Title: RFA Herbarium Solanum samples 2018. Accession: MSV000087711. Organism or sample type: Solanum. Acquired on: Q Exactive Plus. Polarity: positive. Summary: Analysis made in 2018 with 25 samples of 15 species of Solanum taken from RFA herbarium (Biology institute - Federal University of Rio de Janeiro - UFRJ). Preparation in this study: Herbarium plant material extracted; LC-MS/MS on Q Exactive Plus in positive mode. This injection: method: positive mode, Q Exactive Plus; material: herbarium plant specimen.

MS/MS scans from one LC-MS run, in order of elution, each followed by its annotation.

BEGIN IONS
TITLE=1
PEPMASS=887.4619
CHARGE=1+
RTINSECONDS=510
887.465 23 C44H71O18+ (precursor)
780.269 2
758.188 2
755.417 8
725.409 15 C38H61O13+
709.414 3
609.363 39 C33H53O10+
593.368 9 C33H53O9+
591.352 4 C33H51O9+
471.310 2
447.309 100 C27H43O5+
431.315 15 C27H43O4+
429.299 49 C27H41O4+
413.304 5 C27H41O3+
411.288 23
393.279 11 C27H37O2+
305.210 7 C19H29O3+
287.200 18 C19H27O2+
285.185 3
269.189 6 C19H25O+
267.175 3
251.180 3
204.996 3
181.123 3
179.143 3
167.107 3
129.055 4 C6H9O3+
115.039 8 C5H7O3+
111.044 6 C6H7O2+
109.065 3
99.080 3
97.029 9 C5H5O2+
85.065 3
85.029 12 C4H5O2+
73.029 15 C3H5O2+
69.034 4
END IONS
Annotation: The ion is C44H71O18+. Likely class: Steroids and steroid derivatives.

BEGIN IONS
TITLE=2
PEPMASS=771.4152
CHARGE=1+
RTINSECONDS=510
771.417 42 C39H63O15+ (precursor)
609.360 21
591.353 12 C33H51O9+
513.306 11 C27H45O9+
463.305 26 C27H43O6+
447.309 100 C27H43O5+
445.293 13 C27H41O5+
431.314 9 C27H43O4+
429.299 46 C27H41O4+
411.286 17
393.278 10 C27H37O2+
367.247 23 C21H35O5+
349.237 16 C21H33O4+
331.226 37 C21H31O3+
313.216 37 C21H29O2+
305.211 11 C19H29O3+
295.204 26
287.199 29
285.183 8
277.195 8 C21H25+
271.205 18 C19H27O+
269.190 25 C19H25O+
267.174 11 C19H23O+
253.195 11 C19H25+
165.091 17 C10H13O2+
145.049 17 C6H9O4+
127.039 25 C6H7O3+
115.075 22 C6H11O2+
109.065 8 C7H9O+
99.081 8 C6H11O+
97.029 9 C5H5O2+
97.002 13
85.065 12 C5H9O+
85.029 48 C4H5O2+
71.050 9 C4H7O+
69.071 8 C5H9+
END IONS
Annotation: The ion is C39H63O15+. Likely class: Steroids and steroid derivatives.

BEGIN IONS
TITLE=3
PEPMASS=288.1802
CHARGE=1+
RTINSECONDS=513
270.169 52 C14H24NO4+
242.175 100 C13H24NO3+
224.164 50 C13H22NO2+
189.112 7 C9H17O4+
135.080 3
132.102 13 C6H14NO2+
125.096 7 C8H13O+
118.086 24 C5H12NO2+
86.097 44 C5H12N+
72.081 61 C4H10N+
69.070 3
67.899 12
55.055 3
END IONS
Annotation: C14H26NO5+; most likely C14H25NO5 as [M+H]+. No structure assigned. Likely class: Carboxylic acids and derivatives.
Chance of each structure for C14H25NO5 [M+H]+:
CC(C)C(NC(=O)CCCCCCCC(=O)O)C(=O)O (in silico) 0.19
something else 0.81

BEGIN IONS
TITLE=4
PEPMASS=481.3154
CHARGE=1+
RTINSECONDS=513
481.315 100 C27H45O7+ (precursor)
463.304 15 C27H43O6+
445.294 6 C27H41O5+
427.284 2 C27H39O4+
409.276 1
389.269 2 C24H37O4+
317.248 2
305.211 46 C19H29O3+
299.237 2 C21H31O+
287.200 43 C19H27O2+
281.226 1
269.190 17
251.179 4 C19H23+
241.195 3 C18H25+
159.101 2
145.102 1
139.076 1
129.054 2 C6H9O3+
123.081 1
121.102 1
111.044 4 C6H7O2+
99.044 1
95.086 1
83.050 4 C5H7O+
END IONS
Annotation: The ion is C27H45O7+.

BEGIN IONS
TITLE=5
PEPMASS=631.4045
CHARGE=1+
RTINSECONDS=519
469.351 43 C27H49O6+
451.341 70 C27H47O5+
433.330 100 C27H45O4+
415.320 98
397.309 71
379.300 21
361.288 4
335.257 19 C21H35O3+
317.247 38 C21H33O2+
307.225 5
305.211 54 C19H29O3+
299.235 12
289.216 48 C19H29O2+
287.200 55 C19H27O2+
281.225 8
273.185 11 C18H25O2+
271.205 12 C19H27O+
269.190 24 C19H25O+
255.174 7 C18H23O+
253.194 10 C19H25+
247.168 4
229.159 5 C16H21O+
218.955 3
211.148 5 C16H19+
173.132 4 C13H17+
153.127 8 C10H17O+
149.132 4 C11H17+
127.112 37 C8H15O+
121.101 6 C9H13+
113.096 8 C7H13O+
109.101 25 C8H13+
99.081 70 C6H11O+
95.086 7 C7H11+
85.065 7 C5H9O+
85.029 4 C4H5O2+
81.070 16 C6H9+
END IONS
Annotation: C33H59O11+; most likely C33H58O11 as [M+H]+. No structure assigned. Likely class: Steroids and steroid derivatives.

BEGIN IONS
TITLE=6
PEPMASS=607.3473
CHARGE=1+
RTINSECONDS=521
607.346 35 C33H51O10+ (precursor)
571.330 3
445.294 100 C27H41O5+
429.299 5 C27H41O4+
427.284 25 C27H39O4+
409.271 11
391.262 7
313.215 6
305.210 3
303.195 3
301.180 4 C19H25O3+
287.200 6 C19H27O2+
285.186 12
283.168 43 C19H23O2+
269.190 4
267.174 7 C19H23O+
179.106 4
175.202 2
167.106 5 C10H15O2+
145.101 3
145.049 5 C6H9O4+
131.085 2
127.039 7 C6H7O3+
125.096 3
115.075 11 C6H11O2+
113.059 2
109.065 6 C7H9O+
99.081 2
97.065 4
97.028 5 C5H5O2+
87.044 3
85.029 19 C4H5O2+
81.070 2
69.071 10 C5H9+
69.034 4 C4H5O+
61.029 2
END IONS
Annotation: The ion is C33H51O10+.

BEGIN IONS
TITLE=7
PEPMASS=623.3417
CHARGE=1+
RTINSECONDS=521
623.344 45 C33H51O11+ (precursor)
605.330 10 C33H49O10+
536.757 5
461.288 100 C27H41O6+
461.227 8
443.278 90 C27H39O5+
425.266 13
407.258 11
317.174 62 C19H25O4+
305.214 6
299.163 33 C19H23O3+
287.199 7
281.154 9 C19H21O2+
269.186 4
253.159 5 C18H21O+
165.091 13 C10H13O2+
145.049 6 C6H9O4+
139.111 6 C9H15O+
115.075 6 C6H11O2+
97.028 7 C5H5O2+
85.065 6 C5H9O+
85.029 15 C4H5O2+
69.070 5 C5H9+
END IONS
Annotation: The ion is C33H51O11+. Likely class: Steroids and steroid derivatives.

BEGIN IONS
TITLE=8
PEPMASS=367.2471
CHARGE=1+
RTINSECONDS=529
367.248 87 C21H35O5+ (precursor)
349.236 16 C21H33O4+
349.117 4
331.226 53 C21H31O3+
313.216 100 C21H29O2+
313.180 5
295.205 91 C21H27O+
289.215 9 C19H29O2+
285.184 4 C19H25O2+
283.205 11 C20H27O+
279.157 5
277.195 12 C21H25+
275.199 5
271.204 19
269.191 6
267.210 7 C20H27+
253.194 18 C19H25+
243.173 5
239.179 6 C18H23+
231.174 5 C16H23O+
229.159 5
225.162 5
215.143 4
213.162 4
211.148 9
197.133 4 C15H17+
159.116 5 C12H15+
157.101 5 C12H13+
145.102 4 C11H13+
121.101 4 C9H13+
119.085 4 C9H11+
111.080 6 C7H11O+
107.086 4 C8H11+
95.086 7 C7H11+
85.065 38 C5H9O+
56.024 4
END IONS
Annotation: The ion is C21H35O5+.

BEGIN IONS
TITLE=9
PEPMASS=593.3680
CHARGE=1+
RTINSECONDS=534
593.367 93 C33H53O9+ (precursor)
575.356 5 C33H51O8+
431.315 100 C27H43O4+
429.299 4
415.319 5
413.304 13 C27H41O3+
395.292 8
377.283 4
305.211 5 C19H29O3+
289.216 6 C19H29O2+
287.200 95 C19H27O2+
281.226 3
271.233 3
271.205 39 C19H27O+
269.189 23 C19H25O+
253.195 9 C19H25+
251.179 8 C19H23+
241.195 6 C18H25+
173.096 3
167.106 16 C10H15O2+
165.091 3
159.117 3
151.112 3
147.117 3
145.102 3
145.050 5 C6H9O4+
127.039 8 C6H7O3+
121.101 4
115.075 14 C6H11O2+
109.065 7 C7H9O+
97.065 5 C6H9O+
97.029 6 C5H5O2+
85.065 4 C5H9O+
85.029 19 C4H5O2+
81.070 3
69.070 8 C5H9+
END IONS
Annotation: The ion is C33H53O9+. Likely class: Steroids and steroid derivatives.

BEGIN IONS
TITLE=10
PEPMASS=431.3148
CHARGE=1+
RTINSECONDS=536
431.314 100 C27H43O4+ (precursor)
413.305 19 C27H41O3+
395.294 6 C27H39O2+
385.310 1 C26H41O2+
377.282 1
317.248 2 C21H33O2+
299.237 2 C21H31O+
289.216 23 C19H29O2+
287.201 12 C19H27O2+
281.226 2 C21H29+
275.201 1 C18H27O2+
271.205 19 C19H27O+
269.189 6 C19H25O+
253.195 4 C19H25+
251.178 2
211.148 2 C16H19+
181.122 4 C11H17O2+
173.132 1 C13H17+
171.116 1 C13H15+
163.111 8 C11H15O+
161.132 1 C12H17+
151.112 1 C10H15O+
147.117 2 C11H15+
139.112 1 C9H15O+
133.101 2 C10H13+
127.111 2 C8H15O+
125.096 5 C8H13O+
115.075 3 C6H11O2+
109.101 3 C8H13+
107.086 2 C8H11+
99.081 1 C6H11O+
97.065 2 C6H9O+
95.086 2 C7H11+
85.065 12 C5H9O+
81.070 2 C6H9+
69.070 3 C5H9+
END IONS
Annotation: The ion is C27H43O4+. Co-elutes with 9, which gives this ion as a fragment: possibly formed in the source.

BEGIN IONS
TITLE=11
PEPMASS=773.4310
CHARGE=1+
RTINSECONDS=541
611.378 100 C33H55O10+
609.360 2
593.367 22 C33H53O9+
575.356 3
535.323 4
465.313 3
449.325 18 C27H45O5+
447.306 7
433.258 36 C25H37O6+
431.316 14 C27H43O4+
429.300 2
421.926 2
413.305 10 C27H41O3+
395.295 5 C27H39O2+
305.211 7 C19H29O3+
289.215 2
289.178 4
287.200 8 C19H27O2+
271.205 38 C19H27O+
269.190 2
253.195 75 C19H25+
250.272 2
159.117 4
157.101 3
147.116 3
145.100 3
145.049 6 C6H9O4+
143.085 4
133.101 2
127.039 5 C6H7O3+
125.095 3
121.101 4
113.060 3
107.086 2
97.029 3
85.029 13 C4H5O2+
END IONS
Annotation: C39H65O15+; most likely C39H64O15 as [M+H]+. No structure assigned. Likely class: Steroids and steroid derivatives.

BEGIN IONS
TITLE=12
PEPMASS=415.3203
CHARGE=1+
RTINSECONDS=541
415.320 100 C27H43O3+ (precursor)
397.309 42 C27H41O2+
379.299 8 C27H39O+
355.300 13 C25H39O+
315.232 3 C21H31O2+
287.201 7 C19H27O2+
273.184 36 C18H25O2+
269.190 4 C19H25O+
255.174 5 C18H23O+
245.154 4 C16H21O2+
237.163 4
227.180 8 C17H23+
213.164 15 C16H21+
199.148 3 C15H19+
185.132 4 C14H17+
161.132 4 C12H17+
159.117 6 C12H15+
145.101 4 C11H13+
139.111 3 C9H15O+
139.075 5 C8H11O2+
135.117 6 C10H15+
133.101 5 C10H13+
127.112 5 C8H15O+
123.117 7 C9H15+
121.101 6 C9H13+
113.096 3 C7H13O+
109.101 8 C8H13+
107.085 5 C8H11+
99.081 8 C6H11O+
95.086 6 C7H11+
85.065 10 C5H9O+
83.086 6 C6H11+
81.070 14 C6H9+
69.070 5 C5H9+
67.942 5
67.938 7
END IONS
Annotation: The ion is C27H43O3+.

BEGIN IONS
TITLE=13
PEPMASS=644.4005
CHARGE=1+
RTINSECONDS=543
482.320 3
464.308 8
447.310 100 C27H43O5+
446.297 5
429.300 17
411.288 6
393.277 3
351.252 17 C21H35O4+
315.231 6 C21H31O2+
306.214 10
305.210 64 C19H29O3+
297.221 4 C21H29O+
289.213 2
288.204 10
287.200 41 C19H27O2+
287.168 2
270.193 3
269.190 10 C19H25O+
181.122 5 C11H17O2+
163.111 3
159.101 4 C8H15O3+
85.065 3
85.028 2
END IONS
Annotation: C33H58NO11+; most likely C33H54O11 as [M+NH4]+. No structure assigned. Likely class: Steroids and steroid derivatives.

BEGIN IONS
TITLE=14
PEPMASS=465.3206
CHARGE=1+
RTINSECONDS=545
465.321 100 C27H45O6+ (precursor)
447.309 61 C27H43O5+
429.299 19 C27H41O4+
411.287 7
393.277 5
389.268 8 C24H37O4+
305.211 60 C19H29O3+
292.180 4
289.214 10
287.200 59 C19H27O2+
271.205 9 C19H27O+
269.189 19
251.179 7 C19H23+
245.977 4
209.133 4 C16H17+
143.107 3 C8H15O2+
141.090 4 C8H13O2+
125.097 4 C8H13O+
121.101 4 C9H13+
113.060 5 C6H9O2+
98.121 3
85.065 11 C5H9O+
68.936 7
68.933 3
END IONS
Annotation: The ion is C27H45O6+. Likely class: Steroids and steroid derivatives.

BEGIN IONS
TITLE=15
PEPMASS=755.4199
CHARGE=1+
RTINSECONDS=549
755.418 17 C39H63O14+ (precursor)
609.364 3
593.369 18 C33H53O9+
591.350 3
557.341 2
447.309 16 C27H43O5+
431.315 100 C27H43O4+
429.299 14 C27H41O4+
413.303 6
411.288 6 C27H39O3+
305.209 10
299.236 3
287.200 57 C19H27O2+
287.168 3
269.190 22 C19H25O+
181.122 3
167.106 19 C10H15O2+
163.060 5 C6H11O5+
159.117 2
145.049 32 C6H9O4+
129.055 4 C6H9O3+
127.039 18 C6H7O3+
125.096 3
115.075 14 C6H11O2+
109.065 10 C7H9O+
99.044 3
97.065 6 C6H9O+
97.029 16 C5H5O2+
91.039 4
87.044 2
85.065 3
85.029 60 C4H5O2+
81.034 3
71.050 5 C4H7O+
69.070 9 C5H9+
69.034 7 C4H5O+
END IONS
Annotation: C39H63O14+; most likely C39H62O14 as [M+H]+. No structure assigned. Likely class: Steroids and steroid derivatives.
Chance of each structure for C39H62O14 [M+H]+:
Pamaqueside, CC1CCC2(OC1)OC1CC3C4CCC5CC(OC6OC(CO)C(OC7OC(CO)C(O)C(O)C7O)C(O)C6O)CCC5(C)C4C(=O)CC3(C)C1C2C 0.31
something else 0.69

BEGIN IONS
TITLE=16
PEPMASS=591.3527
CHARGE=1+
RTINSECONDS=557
591.352 85 C33H51O9+ (precursor)
570.883 2
555.330 3
457.006 2
429.299 100 C27H41O4+
413.303 13 C27H41O3+
411.289 18 C27H39O3+
395.294 17 C27H39O2+
393.278 26 C27H37O2+
375.268 4
297.222 3
295.205 5 C21H27O+
289.217 3
287.200 8 C19H27O2+
271.205 4
269.190 36 C19H25O+
267.175 11 C19H23O+
251.180 3
181.122 7 C11H17O2+
163.112 3
159.117 4
145.102 3
145.050 10 C6H9O4+
127.039 6 C6H7O3+
125.096 3
123.081 3
121.101 5 C9H13+
99.081 8 C6H11O+
97.065 4
97.029 8 C5H5O2+
96.995 3
91.039 3
85.065 6 C5H9O+
85.029 27 C4H5O2+
81.070 4 C6H9+
69.034 4 C4H5O+
END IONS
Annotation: The ion is C33H51O9+. Likely class: Steroids and steroid derivatives.

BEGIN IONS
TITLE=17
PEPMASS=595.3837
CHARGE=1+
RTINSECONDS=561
595.383 91 C33H55O9+ (precursor)
577.375 2
433.330 96 C27H45O4+
415.319 5 C27H43O3+
397.310 2
301.251 4
289.216 100 C19H29O2+
283.242 6 C21H31+
273.220 3
271.205 74 C19H27O+
253.194 14
167.106 15 C10H15O2+
147.117 5 C11H15+
145.049 5 C6H9O4+
135.117 2
127.039 6 C6H7O3+
121.101 3
115.075 24 C6H11O2+
109.065 6 C7H9O+
97.065 5 C6H9O+
97.029 3
97.002 3
87.044 2
85.029 15 C4H5O2+
69.070 14 C5H9+
69.034 3
61.029 3
END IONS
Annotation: The ion is C33H55O9+. Likely class: Steroids and steroid derivatives.

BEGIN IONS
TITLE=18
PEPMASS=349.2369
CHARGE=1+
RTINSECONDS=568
349.236 100 C21H33O4+ (precursor)
331.227 12 C21H31O3+
313.215 27 C21H29O2+
295.205 17 C21H27O+
277.194 3 C21H25+
275.200 5 C18H27O2+
271.205 25 C19H27O+
269.190 2 C19H25O+
257.189 6 C18H25O+
255.174 6 C18H23O+
253.195 14 C19H25+
237.163 3 C18H21+
229.158 5 C16H21O+
213.164 2 C16H21+
211.147 3
197.132 2
189.127 3 C13H17O+
175.111 2 C12H15O+
173.132 3 C13H17+
171.117 4 C13H15+
169.100 2 C13H13+
163.112 2 C11H15O+
161.133 2 C12H17+
159.116 4 C12H15+
157.101 2 C12H13+
147.116 3 C11H15+
145.101 5 C11H13+
133.101 2 C10H13+
131.085 3 C10H11+
119.085 3 C9H11+
109.065 4 C7H9O+
107.085 2 C8H11+
97.065 7 C6H9O+
93.070 2 C7H9+
85.065 12 C5H9O+
81.070 2 C6H9+
END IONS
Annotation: The ion is C21H33O4+.
